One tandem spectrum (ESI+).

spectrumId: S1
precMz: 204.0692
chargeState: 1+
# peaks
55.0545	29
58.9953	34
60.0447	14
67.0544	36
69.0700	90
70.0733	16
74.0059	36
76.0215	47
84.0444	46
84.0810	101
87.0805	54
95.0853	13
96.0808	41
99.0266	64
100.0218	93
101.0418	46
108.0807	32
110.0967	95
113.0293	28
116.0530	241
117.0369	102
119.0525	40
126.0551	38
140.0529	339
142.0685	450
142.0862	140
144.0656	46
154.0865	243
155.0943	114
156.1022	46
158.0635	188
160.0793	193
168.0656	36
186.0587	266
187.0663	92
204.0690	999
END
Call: Best ion formula, uncertain: C8H14NO3S+. Retention time: 354 s. Energy setting: 30.
Peak assignments: 55.0545 C4H7+; 58.9953 C2H3S+; 67.0544 C5H7+; 69.0700 C5H9+; 74.0059 C2H4NS+; 76.0215 C2H6NS+; 84.0444 C4H6NO+; 84.0810 C5H10N+; 87.0805 C5H11O+; 96.0808 C6H10N+; 99.0266 C5H7S+; 100.0218 C4H6NS+; 101.0418 C5H9S+; 108.0807 C7H10N+ (CH4O3S lost); 110.0967 C7H12N+ (CH2O3S lost); 116.0530 C5H10NS+ (C3H4O3 lost); 117.0369 C5H9OS+ (C3H5NO2 lost); 119.0525 C5H11OS+ (C3H3NO2 lost); 126.0551 C6H8NO2+ (C2H6OS lost); 140.0529 C7H10NS+ (CH2O2 + H2O lost); 142.0685 C7H12NS+ (CH2O3 lost); 142.0862 C7H12NO2+ (CH2OS lost); 144.0656 C6H10NO3+ (C2H4S lost); 154.0865 C8H12NO2+ (H2OS lost); 156.1022 C8H14NO2+ (OS lost); 158.0635 C7H12NOS+ (CH2O2 lost); 160.0793 C7H14NOS+ (CO2 lost); 168.0656 C8H10NO3+ (H4S lost); 186.0587 C8H12NO2S+ (H2O lost); 204.0690 C8H14NO3S+ (precursor)

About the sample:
Source: Arabidopsis thaliana
MS platform: Thermo Q Exactive HF hybrid Orbitrap
Sample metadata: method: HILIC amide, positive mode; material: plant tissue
Data set: Arabidopsis Nit1 knockout metabolomics
